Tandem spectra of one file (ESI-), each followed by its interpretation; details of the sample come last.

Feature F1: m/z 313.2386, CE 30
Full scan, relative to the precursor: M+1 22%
75.009 137 C2H3O3-
99.081 89 C6H11O-
127.113 58 C8H15O-
129.092 146 C7H13O2-
141.092 48 C8H13O2-
171.103 167 C9H15O3-
183.139 283 C11H19O2-
195.140 82 C12H19O2-
201.113 527 C10H17O4-
255.234 106 C16H31O2- (C2H2O2 lost)
277.218 108 C18H29O2- (2 H2O lost)
295.228 182 C18H31O3- (H2O lost)
308.994 47
313.239 999 C18H33O4- (precursor)
ID: Likely formula C18H34O4 ([M-H]-, ion C18H33O4-). Class: Fatty Acyls. Estimated probability 0.97. Retention time: 2.0 min.

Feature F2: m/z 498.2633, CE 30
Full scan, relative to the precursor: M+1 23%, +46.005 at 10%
91.043 136 C6H5N-•
94.862 93
106.023 98
173.807 90
196.038 218 C5H11NO5P-
214.049 132 C5H13NO6P-
257.227 381 C19H29-
257.918 94
272.882 102
301.217 999 C20H29O2-
432.966 113
ID: Lipid: LPE 20:5 (C25H42NO7P, [M-H]-). Double-bond position and branching are not determined. Retention time: 1.9 min.

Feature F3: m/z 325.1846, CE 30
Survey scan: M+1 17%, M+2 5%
183.012 34 C8H7O3S-
184.020 11 C8H8O3S-•
197.028 15 C9H9O3S-
247.927 5
325.184 999 C18H29O3S- (precursor)
ID: Likely formula C18H30O3S ([M-H]-, ion C18H29O3S-). Class: Benzene and substituted derivatives. Estimated probability 0.96. Retention time: 1.9 min.
Chance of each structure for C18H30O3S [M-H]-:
Dodecylbenzenesulfonic acid, CCCCCCCCCCCCc1ccc(S(=O)(=O)O)cc1 30%
4-dodecan-3-ylbenzenesulfonic acid, CCCCCCCCCC(CC)c1ccc(S(=O)(=O)O)cc1 7%
4-dodecan-2-ylbenzenesulfonic acid, CCCCCCCCCCC(C)c1ccc(S(=O)(=O)O)cc1 4%
3-dodecylbenzenesulfonic acid, CCCCCCCCCCCCc1cccc(S(=O)(=O)O)c1 3%
other 56%

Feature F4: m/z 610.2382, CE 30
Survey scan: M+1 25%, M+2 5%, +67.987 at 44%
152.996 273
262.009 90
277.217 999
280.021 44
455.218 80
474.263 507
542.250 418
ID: Not annotated. Retention time: 1.9 min.

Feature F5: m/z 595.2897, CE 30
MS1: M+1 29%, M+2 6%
152.996 821 C3H6O5P-
223.001 93 C6H8O7P-
241.012 423 C6H10O8P-
279.233 999 C18H31O2-
315.049 401 C9H16O10P-
415.225 50 C21H36O6P-
595.290 764 C27H48O12P- (precursor)
ID: Fragments are those of a lysophosphatidylinositol. Mass fits LPI 18:2, C27H49O12P, as [M-H]-. The chain is known only by its carbons and double bonds. Retention time: 2.0 min.

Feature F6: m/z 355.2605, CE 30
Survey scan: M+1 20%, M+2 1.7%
101.072 42 C4H9N2O-
109.040 55 C5H5N2O-
127.051 876 C5H7N2O2-
128.035 112 C5H6NO3-
145.062 975 C5H9N2O3-
226.218 328 C14H28NO-
293.260 999 C18H33N2O- (CH2O3 lost)
311.271 55 C18H35N2O2- (CO2 lost)
337.250 85 C19H33N2O3- (H2O lost)
355.261 382 C19H35N2O4- (precursor)
ID: Ion formula C19H35N2O4-; adduct and structure open. Class: Carboxylic acids and derivatives. Estimated probability 1.00. Retention time: 2.1 min.

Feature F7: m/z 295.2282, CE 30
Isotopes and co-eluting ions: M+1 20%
183.139 18 C11H19O2-
195.139 114 C12H19O2-
209.155 46 C13H21O2- (C5H10O lost)
237.186 19 C15H25O2- (C3H6O lost)
251.202 186 C16H27O2- (C2H4O lost)
277.217 320 C18H29O2- (H2O lost)
293.212 13
295.228 999 C18H31O3- (precursor)
ID: Ion formula C18H31O3-; adduct and structure open. Estimated probability 1.00. Retention time: 1.9 min.

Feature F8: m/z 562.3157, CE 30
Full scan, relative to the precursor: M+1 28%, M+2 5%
224.069 46 C7H15NO5P-
277.217 999 C18H29O2-
502.294 145 C25H45NO7P- (C2H4O2 lost)
ID: LPC 18:3, C26H48NO7P, [M+HCOO]-; lysophosphatidylcholine by its class-specific fragments. Retention time: 2.0 min.

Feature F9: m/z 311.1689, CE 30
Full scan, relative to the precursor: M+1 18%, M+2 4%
113.097 7 C7H13O-
139.112 5 C9H15O-
146.961 26
171.102 13 C9H15O3-
174.956 41
183.012 44 C8H7O3S-
184.020 24 C8H8O3S-•
185.118 7 C10H17O3-
198.036 5 C9H10O3S-•
211.134 5 C12H19O3-
249.223 13
293.212 23
311.169 999 C17H27O3S- (precursor)
ID: Likely formula C17H28O3S ([M-H]-, ion C17H27O3S-). Class: Benzene and substituted derivatives. Estimated probability 0.94. Retention time: 2.0 min.

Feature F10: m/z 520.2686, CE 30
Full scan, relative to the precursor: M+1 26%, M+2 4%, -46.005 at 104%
152.996 999 C3H6O5P-
171.006 52 C3H8O6P-
433.236 230 C21H38O7P- (C3H5NO2 lost)
ID: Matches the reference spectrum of LPS 18:2: C24H44NO9P, ion [M-H]-. Double-bond position and branching are not determined. Retention time: 2.0 min.

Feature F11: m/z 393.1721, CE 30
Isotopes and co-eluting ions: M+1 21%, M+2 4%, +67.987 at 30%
127.051 49
145.062 56
148.834 76
325.184 999 C18H29O3S- (CHNaO2 lost)
ID: Likely formula C18H30O3S ([M-H+HCOONa]-, ion C19H30NaO5S-). Class: Benzene and substituted derivatives. Another ion of the same compound would help confirm this. Estimated probability 0.93. Retention time: 2.1 min.

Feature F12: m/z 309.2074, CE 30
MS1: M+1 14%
104.954 724
137.097 441 C9H13O-
152.084 326 C9H12O2-•
155.107 367 C9H15O2-
162.106 345 C11H14O-•
165.129 441 C11H17O-
171.102 463 C9H15O3-
209.118 407 C12H17O3-
209.155 604 C13H21O2-
247.207 599 C17H27O- (CH2O3 lost)
263.201 372 C17H27O2- (CH2O2 lost)
265.218 366 C17H29O2- (CO2 lost)
291.197 999 C18H27O3- (H2O lost)
ID: Ion formula C18H29O4-; adduct and structure open. Class: Fatty Acyls. Estimated probability 1.00. Retention time: 2.1 min.

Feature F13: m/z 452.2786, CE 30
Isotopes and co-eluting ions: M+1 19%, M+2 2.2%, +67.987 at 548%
78.959 140 O3P-
152.996 295 C3H6O5P-
171.006 273 C3H8O6P-
253.218 13 C16H29O2-
254.221 13
255.225 14
378.242 123 C18H37NO5P- (C3H6O2 lost)
452.279 999 C21H43NO7P- (precursor)
ID: Ion formula C21H43NO7P-; adduct and structure open. Class: Glycerophospholipids. Estimated probability 1.00. Retention time: 2.0 min.

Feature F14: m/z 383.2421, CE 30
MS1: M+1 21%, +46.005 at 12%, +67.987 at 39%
166.935 77
286.085 90
308.271 89
315.254 999 C18H35O4- (CHNaO2 lost)
325.185 185
337.237 257 C18H34NaO4- (CH2O2 lost)
ID: Ion formula C19H36NaO6-; adduct and structure open. Class: Fatty Acyls. Another ion of the same compound would help confirm this. Estimated probability 0.98. Retention time: 2.0 min.

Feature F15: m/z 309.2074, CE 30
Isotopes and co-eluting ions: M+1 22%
96.960 397
104.953 412
130.971 309
137.097 519 C9H13O-
139.113 351 C9H15O-
151.112 303 C10H15O-
152.084 427 C9H12O2-•
153.092 287 C9H13O2-
155.108 417 C9H15O2-
170.922 274
171.103 663 C9H15O3-
193.123 316 C12H17O2-
209.154 371 C13H21O2-
291.196 999 C18H27O3- (H2O lost)
ID: Ion formula C18H29O4-; adduct and structure open. Estimated probability 0.99. Retention time: 2.0 min.

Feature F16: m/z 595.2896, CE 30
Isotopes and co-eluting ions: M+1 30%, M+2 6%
152.996 899 C3H6O5P-
223.001 96 C6H8O7P-
241.012 432 C6H10O8P-
279.233 999 C18H31O2-
315.049 395 C9H16O10P-
595.289 767 C27H48O12P- (precursor)
ID: lysophosphatidylinositol; LPI 18:2; C27H49O12P; [M-H]-. The chain is known only by its carbons and double bonds. Retention time: 2.1 min.

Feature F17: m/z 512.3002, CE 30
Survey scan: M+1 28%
227.202 999 C14H27O2-
242.080 46 C7H17NO6P-
452.278 141 C21H43NO7P- (C2H4O2 lost)
ID: Fragments are those of a lysophosphatidylcholine. Mass fits LPC 14:0, C22H46NO7P, as [M+HCOO]-. Retention time: 1.9 min.

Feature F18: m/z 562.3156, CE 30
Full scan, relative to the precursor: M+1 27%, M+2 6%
224.069 42 C7H15NO5P-
242.080 41 C7H17NO6P-
277.217 999 C18H29O2-
502.294 117 C25H45NO7P- (C2H4O2 lost)
ID: lysophosphatidylcholine; LPC 18:3; C26H48NO7P; [M+HCOO]-. Double-bond position and branching are not determined. Retention time: 2.1 min.

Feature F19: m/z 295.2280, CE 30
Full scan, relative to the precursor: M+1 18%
113.097 39 C7H13O-
171.103 192 C9H15O3-
179.144 31 C12H19O-
195.139 387 C12H19O2-
251.202 37 C16H27O2- (C2H4O lost)
277.217 732 C18H29O2- (H2O lost)
295.228 999 C18H31O3- (precursor)
ID: Ion formula C18H31O3-; adduct and structure open. Class: Fatty Acyls. Estimated probability 1.00. Retention time: 2.0 min.

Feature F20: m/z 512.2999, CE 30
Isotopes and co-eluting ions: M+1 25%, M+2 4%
224.070 77 C7H15NO5P-
227.202 999 C14H27O2-
452.279 228 C21H43NO7P- (C2H4O2 lost)
ID: Fragments are those of a lysophosphatidylcholine. Mass fits LPC 14:0, C22H46NO7P, as [M+HCOO]-. Retention time: 2.0 min.

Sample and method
Organism: Helicoverpa armigera
Acquired on: Thermo Fusion Tribrid Orbitrap
Run details: time: mid response (12-24 h); treatment: artificial diet (control); method: negative mode; medium: artificial diet; material: whole larvae; sample source: Mid
Data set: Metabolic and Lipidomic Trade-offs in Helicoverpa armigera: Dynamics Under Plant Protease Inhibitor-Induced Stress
